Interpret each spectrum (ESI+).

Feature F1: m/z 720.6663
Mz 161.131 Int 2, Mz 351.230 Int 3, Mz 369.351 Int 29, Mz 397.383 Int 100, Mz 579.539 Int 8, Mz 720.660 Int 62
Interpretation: Ion C49H86NO2+, likely [M+NH4]+ of C49H82O2; structure open. Likely class: Steroids and steroid derivatives. Observed at 11.1 min.
Peak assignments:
369.351 = C27H45+
397.383 = C29H49+
720.660 = C49H86NO2+ (precursor)
Ranked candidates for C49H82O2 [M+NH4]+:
CCC=CCC=CCC=CCCCCCCCCCC(=O)OC1CCC2(C)C(=CCC3C2CCC2(C)C(C(C)CCC(CC)C(C)C)CCC32)C1, p=43%
not listed, p=57%

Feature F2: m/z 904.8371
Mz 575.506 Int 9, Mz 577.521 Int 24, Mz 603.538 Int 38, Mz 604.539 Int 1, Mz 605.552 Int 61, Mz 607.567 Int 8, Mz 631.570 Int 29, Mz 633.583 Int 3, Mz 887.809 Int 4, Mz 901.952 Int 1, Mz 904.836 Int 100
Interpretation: The ion is C57H110NO6+. Likely class: Glycerolipids. Observed at 10.9 min.
Peak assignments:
575.506 = C37H67O4+
577.521 = C37H69O4+
603.538 = C39H71O4+
605.552 = C39H73O4+
607.567 = C39H75O4+
633.583 = C41H77O4+
887.809 = C57H107O6+ (NH3 lost)
904.836 = C57H110NO6+ (precursor)

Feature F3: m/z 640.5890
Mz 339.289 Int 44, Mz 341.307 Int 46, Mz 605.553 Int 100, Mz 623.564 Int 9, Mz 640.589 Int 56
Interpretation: The ion is C39H78NO5+. Observed at 8.5 min.
Peak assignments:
339.289 = C21H39O3+
605.553 = C39H73O4+ (H2O + NH3 lost)
623.564 = C39H75O5+ (NH3 lost)
640.589 = C39H78NO5+ (precursor)

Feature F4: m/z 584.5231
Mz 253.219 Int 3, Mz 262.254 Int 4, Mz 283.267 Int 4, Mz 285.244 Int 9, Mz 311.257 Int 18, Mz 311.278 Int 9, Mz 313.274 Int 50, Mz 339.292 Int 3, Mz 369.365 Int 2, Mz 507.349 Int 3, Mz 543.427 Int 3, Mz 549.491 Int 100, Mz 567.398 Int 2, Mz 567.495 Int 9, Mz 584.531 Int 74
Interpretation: [M+NH4]+ of C35H66O5. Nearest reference: DG 16:0_16:1; the fit is partial. Observed at 7.6 min.
Peak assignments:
311.257 = C19H35O3+
313.274 = C19H37O3+
549.491 = C35H65O4+ (H2O + NH3 lost)

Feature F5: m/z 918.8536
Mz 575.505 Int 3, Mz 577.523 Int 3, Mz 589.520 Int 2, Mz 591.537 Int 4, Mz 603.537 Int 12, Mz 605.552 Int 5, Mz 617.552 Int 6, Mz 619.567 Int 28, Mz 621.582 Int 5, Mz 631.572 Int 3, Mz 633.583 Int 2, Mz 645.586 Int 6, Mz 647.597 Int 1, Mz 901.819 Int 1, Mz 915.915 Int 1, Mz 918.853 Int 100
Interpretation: The ion is C58H112NO6+. Observed at 11.0 min.
Peak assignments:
575.505 = C37H67O4+
589.520 = C38H69O4+
591.537 = C38H71O4+
603.537 = C39H71O4+
605.552 = C39H73O4+
617.552 = C40H73O4+
619.567 = C40H75O4+
621.582 = C40H77O4+
633.583 = C41H77O4+
647.597 = C42H79O4+
901.819 = C58H109O6+ (NH3 lost)
918.853 = C58H112NO6+ (precursor)

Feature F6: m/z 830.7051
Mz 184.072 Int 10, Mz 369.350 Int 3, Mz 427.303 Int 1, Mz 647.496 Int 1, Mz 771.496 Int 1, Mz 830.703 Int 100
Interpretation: [M+H]+ of PC O-40:1, C48H96NO7P (rule-based lipid annotation). Observed at 8.7 min.
Peak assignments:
184.072 = C5H15NO4P+
369.350 = C27H45+
647.496 = C36H72O7P+ (C12H25N lost)
830.703 = C48H97NO7P+ (precursor)

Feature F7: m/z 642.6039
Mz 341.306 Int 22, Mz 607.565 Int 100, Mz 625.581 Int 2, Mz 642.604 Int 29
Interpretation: The ion is C39H80NO5+. Likely class: Glycerolipids. Observed at 9.0 min.
Peak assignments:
607.565 = C39H75O4+ (H2O + NH3 lost)
642.604 = C39H80NO5+ (precursor)

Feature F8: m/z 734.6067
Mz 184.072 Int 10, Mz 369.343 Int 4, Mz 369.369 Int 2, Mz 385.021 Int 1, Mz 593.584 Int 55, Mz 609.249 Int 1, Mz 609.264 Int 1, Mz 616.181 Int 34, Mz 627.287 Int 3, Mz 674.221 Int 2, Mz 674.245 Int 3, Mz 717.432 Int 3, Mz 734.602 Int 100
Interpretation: The ion is C41H85NO7P+. Likely class: Glycerophospholipids. Observed at 8.2 min.
Peak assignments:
184.072 = C5H15NO4P+
593.584 = C39H77O3+ (C2H8NO4P lost)
734.602 = C41H85NO7P+ (precursor)

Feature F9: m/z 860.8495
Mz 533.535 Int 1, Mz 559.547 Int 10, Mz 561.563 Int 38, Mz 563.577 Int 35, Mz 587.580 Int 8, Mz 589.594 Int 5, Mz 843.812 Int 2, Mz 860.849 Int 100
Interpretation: Best ion formula, uncertain: C56H110NO4+. Observed at 11.5 min.
Peak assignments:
559.547 = C38H71O2+
561.563 = C38H73O2+
563.577 = C38H75O2+
589.594 = C40H77O2+
843.812 = C56H107O4+ (NH3 lost)
860.849 = C56H110NO4+ (precursor)
Ranked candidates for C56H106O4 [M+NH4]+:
CCCCCC=CCC=CCCCCCCCC(=O)OCCCCCCCCCCCCCCCCCCCCCCCCCCCCCCCCCCCCCC(=O)O, p=48%
not listed, p=52%

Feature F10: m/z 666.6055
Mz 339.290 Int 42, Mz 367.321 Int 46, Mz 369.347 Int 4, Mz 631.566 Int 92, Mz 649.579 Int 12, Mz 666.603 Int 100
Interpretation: The ion is C41H80NO5+. Observed at 8.6 min.
Peak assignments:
367.321 = C23H43O3+
631.566 = C41H75O4+ (H2O + NH3 lost)
649.579 = C41H77O5+ (NH3 lost)
666.603 = C41H80NO5+ (precursor)

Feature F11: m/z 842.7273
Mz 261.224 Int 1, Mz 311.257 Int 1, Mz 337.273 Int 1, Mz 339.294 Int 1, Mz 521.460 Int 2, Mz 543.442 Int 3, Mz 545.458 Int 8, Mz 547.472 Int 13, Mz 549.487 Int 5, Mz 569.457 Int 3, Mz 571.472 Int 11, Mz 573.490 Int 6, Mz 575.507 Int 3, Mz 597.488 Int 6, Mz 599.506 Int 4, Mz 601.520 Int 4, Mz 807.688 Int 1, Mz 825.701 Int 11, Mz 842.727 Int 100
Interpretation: The ion is C53H96NO6+. Likely class: Glycerolipids. Observed at 9.8 min.
Peak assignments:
311.257 = C19H35O3+
337.273 = C21H37O3+
543.442 = C35H59O4+
545.458 = C35H61O4+
547.472 = C35H63O4+
549.487 = C35H65O4+
569.457 = C37H61O4+
571.472 = C37H63O4+
573.490 = C37H65O4+
597.488 = C39H65O4+
599.506 = C39H67O4+
601.520 = C39H69O4+
807.688 = C53H91O5+ (H2O + NH3 lost)
825.701 = C53H93O6+ (NH3 lost)
842.727 = C53H96NO6+ (precursor)

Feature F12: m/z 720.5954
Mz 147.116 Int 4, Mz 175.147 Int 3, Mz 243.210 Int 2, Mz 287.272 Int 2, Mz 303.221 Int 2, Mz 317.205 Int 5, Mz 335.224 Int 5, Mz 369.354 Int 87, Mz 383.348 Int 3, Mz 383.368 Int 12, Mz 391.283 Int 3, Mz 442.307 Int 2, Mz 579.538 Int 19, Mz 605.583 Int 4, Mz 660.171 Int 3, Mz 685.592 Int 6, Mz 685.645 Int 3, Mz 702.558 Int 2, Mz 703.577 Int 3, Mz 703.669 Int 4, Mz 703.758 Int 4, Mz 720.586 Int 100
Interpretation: The ion is C47H78NO4+. Likely class: Steroids and steroid derivatives. Observed at 9.3 min.
Peak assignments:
147.116 = C11H15+
369.354 = C27H45+
383.368 = C28H47+
720.586 = C47H78NO4+ (precursor)

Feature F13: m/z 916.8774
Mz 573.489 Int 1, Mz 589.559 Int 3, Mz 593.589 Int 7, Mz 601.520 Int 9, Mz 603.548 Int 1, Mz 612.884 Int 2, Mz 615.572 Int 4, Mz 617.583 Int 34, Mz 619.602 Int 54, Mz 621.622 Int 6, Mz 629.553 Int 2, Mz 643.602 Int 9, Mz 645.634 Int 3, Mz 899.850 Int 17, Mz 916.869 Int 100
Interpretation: Best ion formula, uncertain: C59H114NO5+. Observed at 11.3 min.
Peak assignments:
589.559 = C39H73O3+
593.589 = C39H77O3+
615.572 = C41H75O3+
617.583 = C41H77O3+
619.602 = C41H79O3+
643.602 = C43H79O3+
916.869 = C59H114NO5+ (precursor)

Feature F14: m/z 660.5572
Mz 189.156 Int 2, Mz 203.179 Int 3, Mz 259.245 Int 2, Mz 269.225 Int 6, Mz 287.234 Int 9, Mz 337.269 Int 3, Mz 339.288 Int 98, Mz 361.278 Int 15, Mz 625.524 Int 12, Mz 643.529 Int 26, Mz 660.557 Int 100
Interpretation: Ion C41H74NO5+, likely [M+NH4]+ of C41H70O5; structure open. Likely class: Glycerolipids. Observed at 7.7 min.
Peak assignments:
269.225 = C20H29+
287.234 = C20H31O+
339.288 = C21H39O3+
643.529 = C41H71O5+ (NH3 lost)
660.557 = C41H74NO5+ (precursor)

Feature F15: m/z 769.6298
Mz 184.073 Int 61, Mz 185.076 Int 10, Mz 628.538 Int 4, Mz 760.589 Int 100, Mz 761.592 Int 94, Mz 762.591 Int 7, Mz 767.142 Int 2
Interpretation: Formula only (level 4): ion C44H86N2O6P+; adduct uncertain. Observed at 6.7 min.
Peak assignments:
184.073 = C5H15NO4P+

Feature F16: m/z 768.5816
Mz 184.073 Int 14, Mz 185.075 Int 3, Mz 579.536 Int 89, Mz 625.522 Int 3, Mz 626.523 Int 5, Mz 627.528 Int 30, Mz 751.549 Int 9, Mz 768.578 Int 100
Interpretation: The ion is C40H83NO10P+. Observed at 6.5 min.
Peak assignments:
184.073 = C5H15NO4P+
579.536 = C37H71O4+ (C3H12NO6P lost)
626.523 = C37H73NO4P+ (C3H10O6 lost)
751.549 = C40H80O10P+ (NH3 lost)
768.578 = C40H83NO10P+ (precursor)

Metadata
Species: Mus musculus
Strain: C57BL/6
Treatment: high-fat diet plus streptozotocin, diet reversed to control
Material: plasma
Time: 24 weeks of age
Project: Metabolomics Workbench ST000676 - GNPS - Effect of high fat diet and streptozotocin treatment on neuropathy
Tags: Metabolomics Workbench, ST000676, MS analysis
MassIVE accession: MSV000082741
